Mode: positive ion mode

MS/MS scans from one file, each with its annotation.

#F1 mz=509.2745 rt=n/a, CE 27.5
231.1378	100	C15H19O2+
83.0497	57	C5H7O+
143.0855	53	C11H11+
145.1011	51	C11H13+
213.1272	41	C15H17O+
173.0961	41	C12H13O+
185.1323	34	C14H17+
155.0854	31	C12H11+
105.0702	27	C8H9+
55.0551	26	C4H7+
The ion is C27H41O9+. Confidence 1.00.

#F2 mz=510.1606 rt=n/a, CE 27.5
91.0547	100	C7H7+
127.0390	42	C6H7O3+
85.0290	38	C4H5O2+
97.0289	36	C5H5O2+
145.0496	24	C6H9O4+
87.0083	18	C3H3O3+
81.0342	16	C5H5O+
109.0286	16	C6H5O2+
159.0288	15	C6H7O5+
69.0343	13	C4H5O+
Likely formula C23H24O12 ([M+NH4]+, ion C23H28NO12+). Confidence 0.97.

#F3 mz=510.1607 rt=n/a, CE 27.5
91.0548	100	C7H7+
100.1125	14
85.0289	13	C4H5O2+
127.0389	12	C6H7O3+
97.0289	8	C5H5O2+
109.0285	6	C6H5O2+
182.1542	6	C11H20NO+
145.0494	5	C6H9O4+
159.0289	4	C6H7O5+
289.0521	4
Likely formula C23H24O12 ([M+NH4]+, ion C23H28NO12+). Confidence 0.97.

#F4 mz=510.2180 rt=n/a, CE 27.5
127.0391	100	C6H7O3+
109.0287	88	C6H5O2+
85.0290	57	C4H5O2+
81.0341	52	C5H5O+
231.0499	43	C9H11O7+
97.0288	43	C5H5O2+
87.0082	31	C3H3O3+
99.0445	27	C5H7O2+
53.0394	27	C4H5+
105.0186	26	C3H5O4+
Likely formula C21H32O13 ([M+NH4]+, ion C21H36NO13+). Confidence 0.98.

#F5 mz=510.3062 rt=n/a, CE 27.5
175.1117	100	C12H15O+
105.0702	84	C8H9+
157.1010	68	C12H13+
215.1429	59	C15H19O+
147.1167	50	C11H15+
119.0856	48	C9H11+
145.1010	46	C11H13+
159.1167	38	C12H15+
187.1480	38	C14H19+
131.0855	33	C10H11+
Likely formula C27H40O8 ([M+NH4]+, ion C27H44NO8+). Confidence 1.00.

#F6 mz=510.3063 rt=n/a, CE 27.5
175.1117	100	C12H15O+
105.0704	97	C8H9+
157.1013	86	C12H13+
131.0856	83	C10H11+
119.0859	65	C9H11+
91.0547	65	C7H7+
133.1015	61	C10H13+
215.1427	59	C15H19O+
159.1170	58	C12H15+
117.0701	52	C9H9+
The ion is C27H44NO8+. Confidence 1.00.

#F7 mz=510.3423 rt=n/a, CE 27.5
201.1636	100	C15H21+
145.1010	71	C11H13+
159.1166	29	C12H15+
83.0497	28	C5H7O+
105.0702	24	C8H9+
117.0702	19	C9H9+
131.0856	16	C10H11+
119.0856	15	C9H11+
95.0860	12	C7H11+
107.0859	12	C8H11+
Likely formula C28H44O7 ([M+NH4]+, ion C28H48NO7+). Confidence 0.98.

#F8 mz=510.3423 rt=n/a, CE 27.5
201.1637	100	C15H21+
145.1011	90	C11H13+
159.1164	34	C12H15+
105.0702	29	C8H9+
117.0704	23	C9H9+
83.0495	19	C5H7O+
131.0857	19	C10H11+
81.0705	15	C6H9+
91.0548	15	C7H7+
95.0860	14	C7H11+
Likely formula C28H44O7 ([M+NH4]+, ion C28H48NO7+). Confidence 0.98.

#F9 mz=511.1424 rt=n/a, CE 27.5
511.1412	100	precursor
347.0944	25	C12H20NaO10+ (loss of C9H8O3)
349.0888	3	C15H18NaO8+ (loss of C6H10O5)
185.0421	1	C6H10NaO5+
259.0792	1	C9H16NaO7+
163.0392	1
177.0550	1
331.0791	1
70.0658	1
145.0279	1
Likely formula C21H28O13 ([M+Na]+, ion C21H28NaO13+). Confidence 0.98.

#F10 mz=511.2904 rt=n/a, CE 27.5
231.1378	100	C15H19O2+
145.1011	78	C11H13+
143.0855	43	C11H11+
213.1272	41	C15H17O+
173.0961	41	C12H13O+
185.1324	30	C14H17+
105.0702	29	C8H9+
161.0961	25	C11H13O+
83.0498	22	C5H7O+
157.1012	21	C12H13+
The ion is C27H43O9+. Class: Prenol lipids. Confidence 0.90.

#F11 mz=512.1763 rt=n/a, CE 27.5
181.0494	100	C9H9O4+
152.0706	65	C8H10NO2+
170.0812	48	C8H12NO3+
106.0655	41	C7H8N+
512.1766	40	precursor
134.0601	26	C8H8NO+
124.0759	25	C7H10NO+
494.1657	24	C23H28NO11+ (loss of H2O)
108.0811	11	C7H10N+
79.0548	8	C6H7+
Likely formula C23H29NO12 ([M+H]+, ion C23H30NO12+). Class: Organooxygen compounds. Confidence 0.97.
Candidates for C23H29NO12 [M+H]+, with the chance of each: COc1cc(C(=O)OCC2OC(OCc3cnc(C)c(O)c3CO)C(O)C(O)C2O)cc(OC)c1O (in silico) (0.15) | not listed (0.85)

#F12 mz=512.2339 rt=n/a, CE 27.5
127.0391	100	C6H7O3+
109.0287	77	C6H5O2+
85.0290	56	C4H5O2+
81.0341	38	C5H5O+
231.0498	36	C9H11O7+
97.0289	34	C5H5O2+
87.0083	29	C3H3O3+
99.0445	25	C5H7O2+
145.0493	22	C6H9O4+
69.0342	22	C4H5O+
Likely formula C21H34O13 ([M+NH4]+, ion C21H38NO13+). Confidence 0.98.

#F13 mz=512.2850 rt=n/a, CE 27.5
173.0960	100	C12H13O+
145.1011	77	C11H13+
105.0701	66	C8H9+
117.0701	63	C9H9+
91.0547	55	C7H7+
131.0855	50	C10H11+
143.0854	48	C11H11+
231.1376	42	C15H19O2+
129.0699	41	C10H9+
157.1011	32	C12H13+
Likely formula C26H38O9 ([M+NH4]+, ion C26H42NO9+). Confidence 0.96.

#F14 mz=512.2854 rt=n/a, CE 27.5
145.1011	100	C11H13+
95.0497	63	C6H7O+
231.1378	52	C15H19O2+
105.0702	50	C8H9+
173.0961	44	C12H13O+
91.0546	38	C7H7+
131.0858	33	C10H11+
119.0857	31	C9H11+
191.1066	27	C12H15O2+
93.0702	24	C7H9+
Likely formula C26H38O9 ([M+NH4]+, ion C26H42NO9+). Confidence 0.96.

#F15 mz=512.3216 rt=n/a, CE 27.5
105.0702	100	C8H9+
145.1010	99	C11H13+
173.0960	78	C12H13O+
131.0856	74	C10H11+
91.0547	64	C7H7+
143.0854	60	C11H11+
129.0699	52	C10H9+
117.0701	46	C9H9+
133.1012	37	C10H13+
93.0704	32	C7H9+
Tentative composition C27H46NO8+. Confidence 0.87.

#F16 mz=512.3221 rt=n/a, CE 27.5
83.0498	100	C5H7O+
131.0856	69	C10H11+
217.1585	54	C15H21O+
105.0702	45	C8H9+
199.1480	42	C15H19+
119.0857	38	C9H11+
55.0551	34	C4H7+
157.1011	33	C12H13+
133.1012	32	C10H13+
173.1325	30	C13H17+
Likely formula C27H42O8 ([M+NH4]+, ion C27H46NO8+). Confidence 0.97.

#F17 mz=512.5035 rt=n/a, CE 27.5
512.5033	100	precursor
283.2628	39	C18H35O2+
256.2633	37	C16H34NO+
88.0762	12	C4H10NO+
57.0707	9	C4H9+
102.0917	9	C5H12NO+
70.0659	8	C4H8N+
71.0862	5	C5H11+
228.2320	4	C14H30NO+
311.2941	3	C20H39O2+
The ion is C32H66NO3+. Confidence 0.99.

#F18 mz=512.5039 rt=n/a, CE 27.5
512.5035	100	precursor
283.2630	35	C18H35O2+
256.2634	33	C16H34NO+
88.0763	12	C4H10NO+
57.0707	12	C4H9+
70.0658	9	C4H8N+
102.0917	9	C5H12NO+
71.0863	5	C5H11+
274.2734	3
311.2943	3	C20H39O2+
The ion is C32H66NO3+. Confidence 0.99.

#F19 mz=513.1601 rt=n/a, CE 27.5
181.0494	100	C9H9O4+
171.0652	6	C8H11O4+
140.0468	6
65.0394	5	C5H5+
85.0290	5	C4H5O2+
199.0602	4	C9H11O5+
81.0341	4	C5H5O+
325.0915	4	C15H17O8+ (loss of C8H12O5)
110.0365	3
153.0545	3
Formula only (level 4): C23H28O13, [M+H]+.

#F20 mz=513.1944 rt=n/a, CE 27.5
513.1960	100	precursor
469.2043	20	C21H34NaO10+ (loss of CO2)
289.0521	6
427.1940	5	C19H32NaO9+ (loss of C3H2O3)
121.0285	5	C7H5O2+
265.1407	3	C13H22NaO4+
245.0644	3	C8H14NaO7+
137.0603	2	C8H9O2+
271.0436	2	C9H12NaO8+
247.1326	2	C15H19O3+
Likely formula C22H34O12 ([M+Na]+, ion C22H34NaO12+). Confidence 0.96.

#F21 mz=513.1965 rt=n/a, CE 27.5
229.1221	100	C15H17O2+
191.0700	72	C11H11O3+
247.1325	30	C15H19O3+
265.1431	23	C15H21O4+
173.0596	14	C11H9O2+
109.0286	10	C6H5O2+
161.0595	9	C10H9O2+
201.1270	9	C14H17O+
145.0646	8	C10H9O+
85.0289	6	C4H5O2+
The ion is C24H33O12+. Confidence 0.99.

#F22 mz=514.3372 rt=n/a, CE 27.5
83.0497	100	C5H7O+
315.1562	73
55.0551	28	C4H7+
95.0860	26	C7H11+
105.0702	25	C8H9+
255.1356	25
119.0858	25	C9H11+
223.0936	24
93.0704	24	C7H9+
121.1014	20	C9H13+
Likely formula C27H44O8 ([M+NH4]+, ion C27H48NO8+). Class: Prenol lipids. Confidence 0.95.

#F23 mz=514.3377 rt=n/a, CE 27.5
201.1636	100	C15H21+
145.1011	91	C11H13+
159.1167	27	C12H15+
105.0702	25	C8H9+
119.0853	17	C9H11+
131.0853	17	C10H11+
95.0858	16	C7H11+
117.0701	16	C9H9+
101.0601	15	C5H9O2+
81.0704	14	C6H9+
Likely formula C27H44O8 ([M+NH4]+, ion C27H48NO8+). Class: Prenol lipids. Confidence 0.98.

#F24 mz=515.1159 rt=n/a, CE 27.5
407.0580	100	C16H16NaO11+ (loss of C7H8O)
515.1157	49	precursor
363.0681	23	C15H16NaO9+ (loss of C8H8O3)
159.0052	17	C7H4NaO3+
321.0579	6	C13H14NaO8+ (loss of C10H10O4)
471.1233	6
408.0640	3
271.0421	3
157.9969	2
227.0514	2
Likely formula C23H24O12 ([M+Na]+, ion C23H24NaO12+). Confidence 0.94.

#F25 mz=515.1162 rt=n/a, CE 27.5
515.1162	100	precursor
471.1263	30	C22H24NaO10+ (loss of CO2)
271.0425	12	C9H12NaO8+
249.0521	12	C14H10NaO3+
267.0623	11	C14H12NaO4+
289.0526	9	C9H14NaO9+
407.0577	9	C16H16NaO11+ (loss of C7H8O)
91.0547	8	C7H7+
227.0534	4	C8H12NaO6+
429.1148	4	C20H22NaO9+ (loss of C3H2O3)
Likely formula C23H24O12 ([M+Na]+, ion C23H24NaO12+). Confidence 0.97.
Candidates for C23H24O12 [M+Na]+, with the chance of each: O=C(O)CC(=O)OCC1OC(Oc2cccc(O)c2C(=O)OCc2ccccc2)C(O)C(O)C1O (in silico) (0.16) | not listed (0.84)

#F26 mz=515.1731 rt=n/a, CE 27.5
515.1728	100	precursor
471.1831	61	C20H32NaO11+ (loss of CO2)
409.1830	10	C19H30NaO8+ (loss of C2H2O5)
185.0418	9	C6H10NaO5+
147.0438	5	C9H7O2+
429.1739	5	C18H30NaO10+ (loss of C3H2O3)
453.1733	5	C20H30NaO10+ (loss of CH2O3)
327.1400	4
95.0495	3	C6H7O+
91.0547	3	C7H7+
Likely formula C21H32O13 ([M+Na]+, ion C21H32NaO13+). Confidence 0.97.

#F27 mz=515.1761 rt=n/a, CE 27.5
203.1066	100	C13H15O2+
231.1015	40	C14H15O3+
249.1122	39	C14H17O4+
267.1226	31	C14H19O5+
175.1118	10	C12H15O+
193.0496	10	C10H9O4+
165.0547	8	C9H9O3+
85.0291	7	C4H5O2+
137.0596	5	C8H9O2+
81.0341	5	C5H5O+
The ion is C23H31O13+. Confidence 0.98.

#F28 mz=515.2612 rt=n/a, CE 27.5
315.1562	100	C17H24NaO4+
223.0939	64	C10H16NaO4+
255.1353	62	C15H20NaO2+
515.2560	11
175.1117	11	C12H15O+
157.1012	9	C12H13+
105.0702	8	C8H9+
93.0704	8	C7H9+
95.0496	7	C6H7O+
117.0701	6	C9H9+
Likely formula C27H40O8 ([M+Na]+, ion C27H40NaO8+). Confidence 0.99.

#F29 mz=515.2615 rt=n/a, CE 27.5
315.1564	100	C17H24NaO4+
223.0940	73	C10H16NaO4+
81.0705	3
91.0548	3
79.0549	3
316.1598	2
255.1363	2
123.0418	2
67.0550	2
145.1013	2
Likely formula C27H40O8 ([M+Na]+, ion C27H40NaO8+). Confidence 0.99.

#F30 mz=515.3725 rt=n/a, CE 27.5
515.3729	100	precursor
67.0550	60	C5H7+
93.0703	58	C7H9+
79.0548	52	C6H7+
135.1168	42	C10H15+
81.0705	42	C6H9+
107.0858	34	C8H11+
91.0547	32	C7H7+
95.0860	26	C7H11+
121.1014	21	C9H13+
The ion is C32H51O5+. Confidence 0.99.

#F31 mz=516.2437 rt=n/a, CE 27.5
233.1533	100	C15H21O2+
91.0547	67	C7H7+
161.1324	64	C12H17+
187.1480	60	C14H19+
215.1429	59	C15H19O+
105.0702	50	C8H9+
137.0596	47	C8H9O2+
145.1010	41	C11H13+
131.0855	39	C10H11+
119.0857	38	C9H11+
Likely formula C24H34O11 ([M+NH4]+, ion C24H38NO11+). Confidence 0.98.

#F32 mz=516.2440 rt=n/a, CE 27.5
85.0290	100	C4H5O2+
127.0390	79	C6H7O3+
109.0287	56	C6H5O2+
81.0341	53	C5H5O+
163.0389	45	C9H7O3+
69.0342	44	C4H5O+
87.0082	42	C3H3O3+
234.0217	34
105.0185	33	C3H5O4+
97.0288	31	C5H5O2+
Likely formula C24H34O11 ([M+NH4]+, ion C24H38NO11+). Confidence 0.98.

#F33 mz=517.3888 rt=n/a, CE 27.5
517.3889	100	precursor
81.0705	42	C6H9+
67.0550	40	C5H7+
93.0704	33	C7H9+
95.0860	29	C7H11+
79.0549	28	C6H7+
119.0857	27	C9H11+
105.0702	26	C8H9+
107.0859	25	C8H11+
91.0546	21	C7H7+
The ion is C32H53O5+. Confidence 0.98.

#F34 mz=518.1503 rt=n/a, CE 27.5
203.0337	100	C11H7O4+
339.0706	31	C15H15O9+ (loss of C6H13NO5)
85.0290	30	C4H5O2+
291.0495	25	C14H11O7+
279.0495	20	C13H11O7+
231.0285	13	C12H7O5+
163.0390	13	C9H7O3+
147.0438	11	C9H7O2+
97.0288	11	C5H5O2+
261.0391	10	C13H9O6+
Likely formula C21H24O14 ([M+NH4]+, ion C21H28NO14+). Confidence 0.96.

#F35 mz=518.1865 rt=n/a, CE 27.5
91.0547	100	C7H7+
127.0390	92	C6H7O3+
109.0286	72	C6H5O2+
85.0290	40	C4H5O2+
81.0341	33	C5H5O+
97.0288	31	C5H5O2+
231.0498	31	C9H11O7+
87.0082	26	C3H3O3+
145.0494	24	C6H9O4+
105.0186	21	C3H5O4+
Likely formula C22H28O13 ([M+NH4]+, ion C22H32NO13+). Confidence 0.99.

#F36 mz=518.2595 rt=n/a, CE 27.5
85.0290	100	C4H5O2+
127.0390	77	C6H7O3+
105.0185	72	C3H5O4+
105.0702	48	C8H9+
97.0289	43	C5H5O2+
87.0082	43	C3H3O3+
145.0494	39	C6H9O4+
69.0342	38	C4H5O+
231.0499	35	C9H11O7+
109.0285	31	C6H5O2+
Likely formula C24H36O11 ([M+NH4]+, ion C24H40NO11+). Class: Prenol lipids. Confidence 0.95.

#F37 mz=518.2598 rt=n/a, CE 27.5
85.0290	100	C4H5O2+
127.0391	73	C6H7O3+
159.1169	59	C12H15+
105.0702	55	C8H9+
105.0186	55	C3H5O4+
119.0858	41	C9H11+
109.0287	39	C6H5O2+
69.0342	36	C4H5O+
133.1013	35	C10H13+
87.0082	35	C3H3O3+
Likely formula C24H36O11 ([M+NH4]+, ion C24H40NO11+). Confidence 0.99.

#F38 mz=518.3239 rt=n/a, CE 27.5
184.0732	100	C5H15NO4P+
86.0969	33	C5H12N+
124.9999	23	C2H6O4P+
60.0816	7	C3H10N+
98.9845	4
71.0736	3
104.1073	3
518.3232	1	precursor
Lipid: LPC 18:3 (C26H48NO7P, [M+H]+).
